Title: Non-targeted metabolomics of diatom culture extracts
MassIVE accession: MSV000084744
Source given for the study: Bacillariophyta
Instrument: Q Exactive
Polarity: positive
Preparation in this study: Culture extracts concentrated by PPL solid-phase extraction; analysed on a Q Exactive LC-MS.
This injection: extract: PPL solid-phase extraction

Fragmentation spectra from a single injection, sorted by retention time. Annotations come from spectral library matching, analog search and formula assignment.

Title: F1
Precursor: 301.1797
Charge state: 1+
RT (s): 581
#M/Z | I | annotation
301.1798 | 100 | C19H25O3+ (precursor)
149.0961 | 79 | 
153.0910 | 71 | C9H13O2+
135.0805 | 54 | 
121.0650 | 38 | C8H9O+
121.1014 | 37 | 
95.0496 | 37 | C6H7O+
107.0859 | 37 | C8H11+
93.0703 | 36 | C7H9+
205.1223 | 35 | C13H17O2+ loss of C6H8O
$$$$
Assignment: Composition C19H25O3+; not identified further.

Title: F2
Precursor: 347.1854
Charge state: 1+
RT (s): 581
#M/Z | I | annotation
107.0495 | 100 | C7H7O+
289.1432 | 75 | C17H21O4+ loss of C3H6O
107.0858 | 69 | C8H11+
347.1850 | 57 | C20H27O5+ (precursor)
329.1741 | 52 | C20H25O4+ loss of H2O
205.0859 | 50 | C12H13O3+
95.0860 | 42 | C7H11+
79.0548 | 37 | C6H7+
97.0652 | 37 | C6H9O+
121.0650 | 37 | C8H9O+
$$$$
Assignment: Composition C20H27O5+; not identified further.

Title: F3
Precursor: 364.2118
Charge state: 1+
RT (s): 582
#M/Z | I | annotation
347.1850 | 100 | C20H27O5+ loss of NH3
289.1432 | 67 | C17H21O4+ loss of C3H9NO
107.0495 | 49 | C7H7O+
329.1748 | 41 | C20H25O4+ loss of H2O + NH3
205.0859 | 28 | C12H13O3+
107.0858 | 20 | C8H11+
171.0803 | 18 | C12H11O+
79.0548 | 14 | C6H7+
125.0962 | 13 | C8H13O+
121.0650 | 13 | C8H9O+
$$$$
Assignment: Likely formula C20H26O5 ([M+NH4]+, ion C20H30NO5+).

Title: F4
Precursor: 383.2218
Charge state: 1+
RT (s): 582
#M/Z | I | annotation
231.1377 | 100 | C15H19O2+
383.2211 | 64 | C24H31O4+ (precursor)
153.0909 | 62 | C9H13O2+
213.1272 | 57 | C15H17O+
187.1116 | 47 | C13H15O+
171.1166 | 47 | C13H15+
173.0960 | 47 | C12H13O+
135.0804 | 46 | 
95.0495 | 45 | C6H7O+
121.0649 | 44 | C8H9O+
$$$$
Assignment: Composition C24H31O4+; not identified further.

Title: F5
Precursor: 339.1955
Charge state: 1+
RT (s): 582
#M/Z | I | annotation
339.1948 | 100 | C22H27O3+ (precursor)
223.1114 | 40 | C16H15O+
135.0803 | 29 | 
307.1685 | 26 | C21H23O2+ loss of CH4O
173.0959 | 25 | C12H13O+
195.1166 | 21 | C15H15+
83.0496 | 18 | C5H7O+
255.1374 | 15 | C17H19O2+ loss of C5H8O
213.1270 | 14 | C15H17O+
97.0651 | 13 | C6H9O+
$$$$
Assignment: Composition C22H27O3+; not identified further.

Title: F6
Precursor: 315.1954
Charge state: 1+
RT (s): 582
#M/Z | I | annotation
315.1945 | 100 | C20H27O3+ (precursor)
227.1426 | 76 | C16H19O+ loss of C4H8O2
269.1534 | 65 | C18H21O2+ loss of C2H6O
171.1166 | 44 | C13H15+
199.1116 | 41 | C14H15O+
119.0857 | 40 | C9H11+
157.1011 | 29 | C12H13+
255.1739 | 29 | C18H23O+ loss of C2H4O2
143.0854 | 28 | C11H11+
149.0960 | 27 | 
$$$$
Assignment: Composition C20H27O3+; not identified further.

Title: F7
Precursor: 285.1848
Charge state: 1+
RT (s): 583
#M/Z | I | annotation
285.1845 | 100 | C19H25O2+ (precursor)
149.0960 | 70 | 
95.0496 | 55 | C6H7O+
149.0597 | 46 | C9H9O2+
131.0856 | 39 | C10H11+
201.1273 | 35 | C14H17O+ loss of C5H8O
123.0806 | 35 | 
183.1167 | 33 | C14H15+
189.1273 | 33 | C13H17O+ loss of C6H8O
119.0857 | 32 | C9H11+
$$$$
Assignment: Composition C19H25O2+; not identified further.

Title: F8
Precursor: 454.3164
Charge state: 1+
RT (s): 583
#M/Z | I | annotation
75.0446 | 100 | C3H7O2+
341.2108 | 47 | C22H29O3+
251.1427 | 23 | 
223.1481 | 20 | C17H19+
167.1065 | 19 | C10H15O2+
209.1324 | 19 | C16H17+
107.0858 | 17 | C8H11+
173.0960 | 17 | C12H13O+
187.1116 | 17 | C13H15O+
157.1011 | 13 | C12H13+
$$$$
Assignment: Likely formula C25H40O6 ([M+NH4]+, ion C25H44NO6+).

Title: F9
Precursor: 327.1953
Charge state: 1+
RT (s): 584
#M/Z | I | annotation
197.1323 | 100 | C15H17+
207.1166 | 72 | C16H15+
327.1945 | 70 | C21H27O3+ (precursor)
157.1011 | 68 | C12H13+
225.1271 | 57 | C16H17O+
195.1167 | 56 | C15H15+
221.1322 | 56 | C17H17+
143.0854 | 54 | C11H11+
119.0856 | 54 | C9H11+
169.1009 | 53 | C13H13+
$$$$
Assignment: Composition C21H27O3+; not identified further.

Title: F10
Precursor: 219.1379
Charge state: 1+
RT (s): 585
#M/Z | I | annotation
109.0650 | 100 | C7H9O+
219.1378 | 84 | C14H19O2+ (precursor)
135.0440 | 68 | C8H7O2+ loss of C6H12
137.0960 | 46 | C9H13O+ loss of C5H6O
149.0596 | 16 | C9H9O2+ loss of C5H10
135.0802 | 9 | 
163.0751 | 9 | C10H11O2+ loss of C4H8
109.1013 | 9 | C8H13+
173.1324 | 7 | C13H17+ loss of CH2O2
123.0805 | 6 | 
$$$$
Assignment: Composition C14H19O2+; not identified further.

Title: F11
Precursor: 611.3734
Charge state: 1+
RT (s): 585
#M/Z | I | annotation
149.0961 | 100 | 
133.1012 | 96 | 
119.0857 | 71 | C9H11+
611.3786 | 63 | C40H51O5+ (precursor)
153.0910 | 62 | 
157.1012 | 58 | C12H13+
171.1167 | 56 | C13H15+
107.0859 | 56 | C8H11+
121.1014 | 55 | 
95.0496 | 54 | C6H7O+
$$$$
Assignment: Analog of Astaxanthin (CC(C=CC=C(C)C=CC1C(C)C(=O)C(=O)CC1(C)C)=CC=CC=C(C)C=CC=C(C)C=CC1C(C)C(=O)C(=O)CC1(C)C); mass difference +13.9793, +O -H2. Ion C40H51O5+, neutral C40H50O5. Treat the relationship as a lead only.

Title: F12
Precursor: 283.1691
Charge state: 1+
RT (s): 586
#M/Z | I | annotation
283.1692 | 100 | C19H23O2+ (precursor)
199.1116 | 53 | C14H15O+ loss of C5H8O
171.1167 | 28 | C13H15+
213.1273 | 22 | C15H17O+ loss of C4H6O
181.1010 | 21 | C14H13+
255.1741 | 16 | C18H23O+ loss of CO
195.1168 | 16 | C15H15+ loss of C4H8O2
157.1011 | 15 | C12H13+
227.1065 | 13 | C15H15O2+ loss of C4H8
119.0857 | 12 | C9H11+
$$$$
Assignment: Composition C19H23O2+; not identified further.

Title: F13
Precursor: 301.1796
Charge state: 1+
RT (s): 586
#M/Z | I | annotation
301.1797 | 100 | C19H25O3+ (precursor)
135.0804 | 76 | 
149.0961 | 74 | 
153.0909 | 61 | C9H13O2+
95.0496 | 49 | C6H7O+
107.0858 | 48 | C8H11+
205.1222 | 46 | C13H17O2+ loss of C6H8O
147.0804 | 43 | C10H11O+
121.0650 | 41 | C8H9O+
93.0703 | 38 | C7H9+
$$$$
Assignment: Composition C19H25O3+; not identified further.

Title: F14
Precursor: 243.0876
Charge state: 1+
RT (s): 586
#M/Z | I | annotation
243.0875 | 100 | C12H11N4O2+ (precursor)
172.0868 | 18 | C10H10N3+ loss of C2HNO2
216.0766 | 16 | C11H10N3O2+ loss of HCN
200.0817 | 5 | C11H10N3O+ loss of HNCO
198.0659 | 3 | C11H8N3O+ loss of CH3NO
190.0973 | 1 | 
218.0928 | 1 | 
174.1026 | 1 | 
145.0757 | 1 | 
$$$$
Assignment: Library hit: lumichrome; C12H10N4O2; [M+H]+; Cc1cc2nc3[nH]c(=O)[nH]c(=O)c3nc2cc1C. Regioisomers cannot be ruled out by MS2.

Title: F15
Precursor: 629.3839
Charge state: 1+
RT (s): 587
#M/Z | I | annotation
149.0961 | 100 | 
119.0857 | 79 | C9H11+
133.1012 | 72 | 
175.0753 | 70 | C11H11O2+
171.1168 | 68 | C13H15+
157.1012 | 67 | C12H13+
121.1013 | 64 | 
145.1012 | 63 | 
95.0496 | 59 | C6H7O+
107.0859 | 58 | C8H11+
$$$$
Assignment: Composition C40H53O6+; not identified further.

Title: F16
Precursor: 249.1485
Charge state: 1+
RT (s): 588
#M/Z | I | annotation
127.0754 | 100 | C7H11O2+
231.1378 | 64 | C15H19O2+ loss of H2O
249.1479 | 60 | C15H21O3+ (precursor)
85.0653 | 27 | C5H9O+
179.0702 | 24 | C10H11O3+ loss of C5H10
121.1013 | 12 | 
83.0861 | 12 | C6H11+
109.0651 | 9 | C7H9O+
135.0804 | 9 | 
81.0704 | 7 | C6H9+
$$$$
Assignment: Likely formula C15H20O3 ([M+H]+, ion C15H21O3+).

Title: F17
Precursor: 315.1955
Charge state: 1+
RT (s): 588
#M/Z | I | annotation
315.1951 | 100 | C20H27O3+ (precursor)
167.1065 | 83 | C10H15O2+
199.1116 | 67 | C14H15O+
171.1166 | 63 | C13H15+
149.0960 | 49 | 
109.0650 | 44 | C7H9O+
131.0855 | 39 | C10H11+
119.0857 | 37 | C9H11+
157.1010 | 37 | C12H13+
161.0960 | 37 | C11H13O+
$$$$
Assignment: Composition C20H27O3+; not identified further.

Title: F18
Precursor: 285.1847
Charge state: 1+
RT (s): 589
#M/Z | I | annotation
285.1844 | 100 | C19H25O2+ (precursor)
149.0961 | 74 | 
131.0856 | 48 | C10H11+
183.1168 | 46 | C14H15+
201.1273 | 43 | C14H17O+ loss of C5H8O
95.0496 | 40 | C6H7O+
133.1012 | 36 | 
119.0857 | 36 | C9H11+
123.0806 | 35 | 
161.0960 | 34 | C11H13O+
$$$$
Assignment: Composition C19H25O2+; not identified further.

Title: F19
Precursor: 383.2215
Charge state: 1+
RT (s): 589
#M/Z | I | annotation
181.0859 | 100 | C10H13O3+
383.2216 | 29 | C24H31O4+ (precursor)
95.0496 | 21 | C6H7O+
153.0910 | 20 | C9H13O2+
135.0805 | 20 | 
147.0804 | 17 | C10H11O+
107.0859 | 15 | C8H11+
109.0651 | 14 | C7H9O+
133.1012 | 14 | 
119.0858 | 14 | C9H11+
$$$$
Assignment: Composition C24H31O4+; not identified further.

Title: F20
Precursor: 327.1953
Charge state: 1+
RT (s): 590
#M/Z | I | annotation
225.1271 | 100 | C16H17O+
185.0960 | 63 | C13H13O+
145.1011 | 51 | 
197.1323 | 51 | C15H17+
309.1844 | 40 | C21H25O2+ loss of H2O
119.0856 | 38 | C9H11+
147.0439 | 33 | C9H7O2+
207.1167 | 31 | C16H15+
161.0959 | 30 | C11H13O+
189.1272 | 30 | C13H17O+
$$$$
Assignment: Composition C21H27O3+; not identified further.
